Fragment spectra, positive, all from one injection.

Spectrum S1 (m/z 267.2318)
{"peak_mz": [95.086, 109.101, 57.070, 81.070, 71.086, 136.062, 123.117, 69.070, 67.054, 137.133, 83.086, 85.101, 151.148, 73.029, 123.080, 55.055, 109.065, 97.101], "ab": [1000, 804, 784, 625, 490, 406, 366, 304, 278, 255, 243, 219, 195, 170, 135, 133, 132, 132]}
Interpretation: Composition C17H31O2+; not identified further. (p = 0.98). Retention 419 s.
Annotated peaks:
- 55.055 = C4H7+
- 57.070 = C4H9+
- 67.054 = C5H7+
- 69.070 = C5H9+
- 71.086 = C5H11+
- 73.029 = C3H5O2+
- 81.070 = C6H9+
- 83.086 = C6H11+
- 85.101 = C6H13+
- 95.086 = C7H11+
- 97.101 = C7H13+
- 109.065 = C7H9O+
- 109.101 = C8H13+
- 123.080 = C8H11O+
- 137.133 = C10H17+
- 151.148 = C11H19+

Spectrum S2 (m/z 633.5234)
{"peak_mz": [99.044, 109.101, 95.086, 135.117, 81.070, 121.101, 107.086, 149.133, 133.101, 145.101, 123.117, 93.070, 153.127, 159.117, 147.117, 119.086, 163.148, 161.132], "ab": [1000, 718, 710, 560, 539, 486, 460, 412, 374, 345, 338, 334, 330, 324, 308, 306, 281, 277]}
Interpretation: Best formula C43H68O3 as [M+H]+; not identified further. Retention 434 s.
Annotated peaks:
- 81.070 = C6H9+
- 93.070 = C7H9+
- 95.086 = C7H11+
- 99.044 = C5H7O2+
- 107.086 = C8H11+
- 109.101 = C8H13+
- 119.086 = C9H11+
- 133.101 = C10H13+
- 135.117 = C10H15+
- 145.101 = C11H13+
- 147.117 = C11H15+
- 149.133 = C11H17+
- 153.127 = C10H17O+
- 159.117 = C12H15+
- 161.132 = C12H17+
- 163.148 = C12H19+

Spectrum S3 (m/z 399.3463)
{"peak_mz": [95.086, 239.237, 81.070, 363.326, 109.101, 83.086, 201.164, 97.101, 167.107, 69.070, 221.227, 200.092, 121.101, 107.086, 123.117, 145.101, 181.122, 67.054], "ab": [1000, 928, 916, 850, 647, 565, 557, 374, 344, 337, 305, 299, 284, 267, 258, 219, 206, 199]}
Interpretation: Likely formula C24H46O4 ([M+H]+, ion C24H47O4+). (p = 0.96). Retention 447 s.
Annotated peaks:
- 67.054 = C5H7+
- 69.070 = C5H9+
- 81.070 = C6H9+
- 83.086 = C6H11+
- 95.086 = C7H11+
- 97.101 = C7H13+
- 107.086 = C8H11+
- 109.101 = C8H13+
- 145.101 = C11H13+
- 167.107 = C10H15O2+
- 181.122 = C11H17O2+
- 201.164 = C15H21+
- 221.227 = C16H29+
- 239.237 = C16H31O+
- 363.326 = C24H43O2+ (2 H2O lost)

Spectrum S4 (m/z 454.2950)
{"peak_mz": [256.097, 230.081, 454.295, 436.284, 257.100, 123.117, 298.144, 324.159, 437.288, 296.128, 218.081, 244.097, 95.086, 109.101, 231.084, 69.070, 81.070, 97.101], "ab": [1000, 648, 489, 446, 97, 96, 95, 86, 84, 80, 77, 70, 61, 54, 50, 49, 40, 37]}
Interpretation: Composition C28H40NO4+; not identified further. (p = 1.00). Retention 448 s.
Annotated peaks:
- 69.070 = C5H9+
- 81.070 = C6H9+
- 95.086 = C7H11+
- 109.101 = C8H13+
- 218.081 = C12H12NO3+
- 230.081 = C13H12NO3+
- 244.097 = C14H14NO3+
- 256.097 = C15H14NO3+
- 296.128 = C18H18NO3+
- 298.144 = C18H20NO3+
- 324.159 = C20H22NO3+
- 436.284 = C28H38NO3+ (H2O lost)
- 454.295 = C28H40NO4+ precursor

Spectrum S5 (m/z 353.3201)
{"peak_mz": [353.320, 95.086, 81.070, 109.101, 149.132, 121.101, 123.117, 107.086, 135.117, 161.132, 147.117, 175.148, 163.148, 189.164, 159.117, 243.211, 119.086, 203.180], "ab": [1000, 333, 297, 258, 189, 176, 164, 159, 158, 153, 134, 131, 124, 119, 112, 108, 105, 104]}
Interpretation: Composition C26H41+; not identified further. Class: Steroids and steroid derivatives. (p = 0.93). Retention 485 s.
Annotated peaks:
- 81.070 = C6H9+
- 95.086 = C7H11+
- 107.086 = C8H11+
- 109.101 = C8H13+
- 119.086 = C9H11+
- 135.117 = C10H15+
- 147.117 = C11H15+
- 149.132 = C11H17+
- 159.117 = C12H15+
- 161.132 = C12H17+
- 163.148 = C12H19+
- 175.148 = C13H19+
- 189.164 = C14H21+
- 203.180 = C15H23+
- 243.211 = C18H27+
- 353.320 = C26H41+ precursor

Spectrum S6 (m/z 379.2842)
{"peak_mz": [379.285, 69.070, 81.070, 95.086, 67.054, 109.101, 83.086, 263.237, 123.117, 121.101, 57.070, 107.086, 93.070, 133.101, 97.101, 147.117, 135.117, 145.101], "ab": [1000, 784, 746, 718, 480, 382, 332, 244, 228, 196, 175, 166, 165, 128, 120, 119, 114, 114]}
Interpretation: Composition C23H39O4+; not identified further. (p = 1.00). Retention 494 s.
Annotated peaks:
- 57.070 = C4H9+
- 67.054 = C5H7+
- 69.070 = C5H9+
- 81.070 = C6H9+
- 83.086 = C6H11+
- 93.070 = C7H9+
- 95.086 = C7H11+
- 97.101 = C7H13+
- 107.086 = C8H11+
- 109.101 = C8H13+
- 133.101 = C10H13+
- 135.117 = C10H15+
- 145.101 = C11H13+
- 147.117 = C11H15+
- 263.237 = C18H31O+
- 379.285 = C23H39O4+ precursor

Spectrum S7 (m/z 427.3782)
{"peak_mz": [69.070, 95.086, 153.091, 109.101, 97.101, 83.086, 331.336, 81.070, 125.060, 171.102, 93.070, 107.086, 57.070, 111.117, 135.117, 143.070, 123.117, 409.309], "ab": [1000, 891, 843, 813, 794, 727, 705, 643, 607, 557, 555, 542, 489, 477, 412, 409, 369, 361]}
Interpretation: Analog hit: FA 22:1 | [M+H]+ | delta +88.0524 | +C4H8O2. 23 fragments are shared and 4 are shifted. That gives C26H50O4 ([M+H]+). Treat the relationship as a lead only. Retention 494 s.
Annotated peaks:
- 57.070 = C4H9+
- 69.070 = C5H9+
- 81.070 = C6H9+
- 83.086 = C6H11+
- 93.070 = C7H9+
- 95.086 = C7H11+
- 97.101 = C7H13+
- 107.086 = C8H11+
- 109.101 = C8H13+
- 111.117 = C8H15+
- 135.117 = C10H15+
- 171.102 = C9H15O3+

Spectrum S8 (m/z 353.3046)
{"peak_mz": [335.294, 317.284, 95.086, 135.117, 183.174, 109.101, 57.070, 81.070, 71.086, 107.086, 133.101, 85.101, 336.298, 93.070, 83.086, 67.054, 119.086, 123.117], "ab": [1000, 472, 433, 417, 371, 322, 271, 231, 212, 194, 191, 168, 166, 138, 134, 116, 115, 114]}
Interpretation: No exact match. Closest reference: 8-hydroxy-8-(3-octyloxiran-2-yl)octanoic acid, CCCCCCCCC1OC1C(O)CCCCCCC(=O)O ([M+H-H2O]+ 297.2424), shifted by +56.0626 (+C4H8). (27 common, 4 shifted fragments) That gives C22H41O3+. The formula is firmer than the structure. Retention 494 s.
Annotated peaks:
- 57.070 = C4H9+
- 67.054 = C5H7+
- 71.086 = C5H11+
- 81.070 = C6H9+
- 83.086 = C6H11+
- 85.101 = C6H13+
- 93.070 = C7H9+
- 95.086 = C7H11+
- 107.086 = C8H11+
- 109.101 = C8H13+
- 119.086 = C9H11+
- 135.117 = C10H15+
- 317.284 = C22H37O+ (2 H2O lost)
- 335.294 = C22H39O2+ (H2O lost)

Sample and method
Source: Alternaria
MS platform: Q Exactive
Preparation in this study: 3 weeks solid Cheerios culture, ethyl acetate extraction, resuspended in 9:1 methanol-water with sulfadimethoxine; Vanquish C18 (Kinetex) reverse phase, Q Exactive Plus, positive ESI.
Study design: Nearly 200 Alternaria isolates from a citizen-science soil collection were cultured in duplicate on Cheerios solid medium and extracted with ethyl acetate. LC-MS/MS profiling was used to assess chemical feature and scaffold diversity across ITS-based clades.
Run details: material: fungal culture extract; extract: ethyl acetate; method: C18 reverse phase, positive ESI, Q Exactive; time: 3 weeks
Data set: Chemical and Genetic Fungal Diversity
Keywords: LCMS, ALTERNARIA
MassIVE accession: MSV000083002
